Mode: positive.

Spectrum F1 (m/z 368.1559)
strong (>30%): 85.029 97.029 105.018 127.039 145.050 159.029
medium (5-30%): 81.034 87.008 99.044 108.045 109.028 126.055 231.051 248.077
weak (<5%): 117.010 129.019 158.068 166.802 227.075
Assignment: Ion C14H26NO10+, likely [M+NH4]+ of C14H22O10; structure open. Elutes at 136 s.

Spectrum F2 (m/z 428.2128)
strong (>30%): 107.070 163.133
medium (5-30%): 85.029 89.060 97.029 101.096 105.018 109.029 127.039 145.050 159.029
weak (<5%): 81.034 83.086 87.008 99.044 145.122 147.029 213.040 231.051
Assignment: Ion C17H34NO11+, likely [M+NH4]+ of C17H30O11; structure open. Likely class: Organooxygen compounds. Elutes at 156 s.
Structure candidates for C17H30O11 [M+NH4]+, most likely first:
  CCCCOCCOCCOC1OC(COC(=O)CC(=O)O)C(O)C(O)C1O (in silico) 22%
  other 78%

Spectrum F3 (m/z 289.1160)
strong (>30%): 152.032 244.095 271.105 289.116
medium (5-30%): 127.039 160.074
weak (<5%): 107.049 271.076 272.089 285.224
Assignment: Ion C13H18N2NaO4+, likely [M+Na]+ of C13H18N2O4; structure open. Likely class: Carboxylic acids and derivatives. Elutes at 40 s.
Structure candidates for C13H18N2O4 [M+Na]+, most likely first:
  gamma-glutamyltyramine, NC(CCC(=O)NCCc1ccc(O)cc1)C(=O)O 16%
  N5-(4-methoxybenzyl)glutamine, COc1ccc(CNC(=O)CCC(N)C(=O)O)cc1 4%
  other 80%

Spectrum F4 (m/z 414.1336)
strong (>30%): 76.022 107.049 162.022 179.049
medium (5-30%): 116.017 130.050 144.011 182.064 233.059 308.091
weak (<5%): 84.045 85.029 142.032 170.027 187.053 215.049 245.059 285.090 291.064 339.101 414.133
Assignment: Ion formula C17H24N3O7S+; adduct and structure open. Likely class: Carboxylic acids and derivatives. Elutes at 98 s.

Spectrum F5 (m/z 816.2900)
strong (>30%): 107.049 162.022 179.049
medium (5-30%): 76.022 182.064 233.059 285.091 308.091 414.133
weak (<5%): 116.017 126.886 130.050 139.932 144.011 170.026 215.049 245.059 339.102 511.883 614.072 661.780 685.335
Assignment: Unassigned. Elutes at 97 s.

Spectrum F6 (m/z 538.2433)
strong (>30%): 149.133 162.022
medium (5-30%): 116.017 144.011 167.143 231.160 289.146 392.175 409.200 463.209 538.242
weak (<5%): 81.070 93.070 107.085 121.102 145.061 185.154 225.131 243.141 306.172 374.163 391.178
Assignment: Ion C22H40N3O10S+, likely [M+H]+ of C22H39N3O10S; structure open. Elutes at 143 s.

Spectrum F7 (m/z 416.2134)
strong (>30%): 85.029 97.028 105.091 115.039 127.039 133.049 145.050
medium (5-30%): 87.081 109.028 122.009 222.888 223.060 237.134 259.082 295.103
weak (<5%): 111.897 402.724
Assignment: Ion C16H34NO11+, likely [M+NH4]+ of C16H30O11; structure open. Likely class: Fatty Acyls. Elutes at 88 s.

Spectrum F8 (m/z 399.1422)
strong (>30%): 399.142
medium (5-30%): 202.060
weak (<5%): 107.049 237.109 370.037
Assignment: Ion C20H24NaO7+, likely [M+Na]+ of C20H24O7; structure open. Elutes at 149 s.
Structure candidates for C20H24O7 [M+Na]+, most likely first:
  COc1cc(C(O)C(CO)Oc2ccc(C=CCO)cc2OC)ccc1O 35%
  other 65%

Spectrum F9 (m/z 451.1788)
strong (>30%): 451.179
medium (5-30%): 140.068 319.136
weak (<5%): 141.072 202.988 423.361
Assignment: Not annotated. Elutes at 83 s.

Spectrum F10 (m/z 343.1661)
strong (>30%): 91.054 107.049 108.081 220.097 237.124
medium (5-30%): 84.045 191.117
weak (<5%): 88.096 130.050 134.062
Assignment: Ion C19H23N2O4+, likely [M+H]+ of C19H22N2O4; structure open. Likely class: Carboxylic acids and derivatives. Elutes at 142 s.
Structure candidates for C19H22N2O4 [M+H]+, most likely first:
  O=C(CCC(NCc1ccccc1O)C(=O)O)NCc1ccccc1 (in silico) 13%
  other 87%

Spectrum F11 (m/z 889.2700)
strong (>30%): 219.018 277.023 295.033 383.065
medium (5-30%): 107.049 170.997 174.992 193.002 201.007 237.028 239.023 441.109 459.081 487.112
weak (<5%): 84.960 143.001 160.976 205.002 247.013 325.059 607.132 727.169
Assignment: Unknown. Elutes at 91 s.

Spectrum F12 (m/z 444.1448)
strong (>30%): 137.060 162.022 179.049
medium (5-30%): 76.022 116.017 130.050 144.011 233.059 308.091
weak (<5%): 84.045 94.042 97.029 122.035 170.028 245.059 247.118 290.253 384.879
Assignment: Level 2: C18H25N3O8S | [M+H]+ | COc1cc(CNC(CCC(=O)NC(CS)C(=O)NCC(=O)O)C(=O)O)ccc1O. Elutes at 106 s.

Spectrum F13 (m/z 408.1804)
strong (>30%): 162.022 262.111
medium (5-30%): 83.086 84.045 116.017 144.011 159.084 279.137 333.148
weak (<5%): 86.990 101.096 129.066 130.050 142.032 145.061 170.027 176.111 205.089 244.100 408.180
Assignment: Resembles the [M+H]+ spectrum of S-hexyl-glutathione (CCCCCCSCC(NC(=O)CCC(N)C(=O)O)C(=O)NCC(=O)O, m/z 392.1850); the precursor differs by +O. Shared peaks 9, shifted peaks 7. Ion C16H30N3O7S+, neutral C16H29N3O7S. The formula is firmer than the structure. Elutes at 110 s.

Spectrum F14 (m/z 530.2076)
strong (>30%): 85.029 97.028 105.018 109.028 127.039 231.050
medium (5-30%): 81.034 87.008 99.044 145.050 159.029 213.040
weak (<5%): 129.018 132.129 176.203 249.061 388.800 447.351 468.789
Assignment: Ion C20H36NO15+, likely [M+NH4]+ of C20H32O15; structure open. Elutes at 130 s.

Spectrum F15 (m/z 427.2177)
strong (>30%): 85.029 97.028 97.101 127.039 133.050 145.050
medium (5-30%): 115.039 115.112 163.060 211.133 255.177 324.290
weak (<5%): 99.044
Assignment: Ion C18H35O11+, likely [M+H]+ of C18H34O11; structure open. Likely class: Fatty Acyls. Elutes at 139 s.

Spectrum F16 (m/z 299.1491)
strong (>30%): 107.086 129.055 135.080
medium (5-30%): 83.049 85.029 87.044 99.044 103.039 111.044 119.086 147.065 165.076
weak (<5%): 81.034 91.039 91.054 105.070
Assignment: Ion C15H23O6+, likely [M+H]+ of C15H22O6; structure open. Elutes at 155 s.
Structure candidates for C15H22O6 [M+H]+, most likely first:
  Cc1ccc(C2OCC(O)C(C(O)C(O)CO)O2)cc1C 17%
  Cc1ccc(C2OC(CO)C(O)C(C(O)CO)O2)cc1C 8%
  Cc1ccc(C2OCC(O)C(C(O)C(O)CO)O2)c(C)c1 6%
  other 69%

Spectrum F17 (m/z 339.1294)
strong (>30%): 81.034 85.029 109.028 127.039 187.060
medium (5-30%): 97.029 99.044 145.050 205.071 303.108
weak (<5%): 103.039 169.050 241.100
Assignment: Ion C13H23O10+, likely [M+H]+ of C13H22O10; structure open. Elutes at 126 s.

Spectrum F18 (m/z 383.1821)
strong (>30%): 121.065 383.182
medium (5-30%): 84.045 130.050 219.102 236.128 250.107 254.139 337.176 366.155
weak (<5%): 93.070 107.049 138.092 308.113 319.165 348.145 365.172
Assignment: Ion C18H27N2O7+, likely [M+H]+ of C18H26N2O7; structure open. Likely class: Carboxylic acids and derivatives. Elutes at 111 s.

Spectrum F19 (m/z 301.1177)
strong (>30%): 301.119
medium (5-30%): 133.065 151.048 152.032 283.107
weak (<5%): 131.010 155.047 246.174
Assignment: No confident match or formula. Elutes at 86 s.

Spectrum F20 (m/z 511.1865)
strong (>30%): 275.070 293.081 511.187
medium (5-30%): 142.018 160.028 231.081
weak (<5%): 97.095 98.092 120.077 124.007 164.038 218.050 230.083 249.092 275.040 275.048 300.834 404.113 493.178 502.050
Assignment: Unassigned. Elutes at 73 s.

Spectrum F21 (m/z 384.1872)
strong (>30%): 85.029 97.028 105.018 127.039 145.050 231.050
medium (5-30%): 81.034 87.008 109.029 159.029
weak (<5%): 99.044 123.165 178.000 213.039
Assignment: Ion C15H30NO10+, likely [M+NH4]+ of C15H26O10; structure open. Likely class: Organooxygen compounds. Elutes at 147 s.
Structure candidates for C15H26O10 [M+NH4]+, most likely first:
  CCCCOCCOC1OC(COC(=O)CC(=O)O)C(O)C(O)C1O (in silico) 19%
  other 81%

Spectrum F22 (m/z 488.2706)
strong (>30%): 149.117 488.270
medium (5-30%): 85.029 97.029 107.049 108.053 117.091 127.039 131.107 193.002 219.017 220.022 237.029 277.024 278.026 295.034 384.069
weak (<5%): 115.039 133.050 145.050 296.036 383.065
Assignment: Ion formula C20H42NO12+; adduct and structure open. Elutes at 99 s.

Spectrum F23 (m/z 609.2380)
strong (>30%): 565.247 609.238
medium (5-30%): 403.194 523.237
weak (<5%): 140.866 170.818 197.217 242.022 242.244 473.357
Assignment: Ion C24H42NaO16+, likely [M+Na]+ of C24H42O16; structure open. Elutes at 153 s.

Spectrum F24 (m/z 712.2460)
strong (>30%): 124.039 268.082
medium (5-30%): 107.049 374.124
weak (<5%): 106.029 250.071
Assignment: Level 4: C32H42NO17+. Elutes at 156 s.

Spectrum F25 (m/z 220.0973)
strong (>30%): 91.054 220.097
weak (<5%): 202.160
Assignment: Ion formula C12H14NO3+; adduct and structure open. Elutes at 81 s.

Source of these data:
Species: Cucumis melo
Acquired on: Q Exactive
Preparation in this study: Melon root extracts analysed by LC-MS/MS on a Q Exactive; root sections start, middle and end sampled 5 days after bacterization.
Time: 5 days
Treatment: uninoculated control
Material: root, middle section
Title: bacterized roots
Accession: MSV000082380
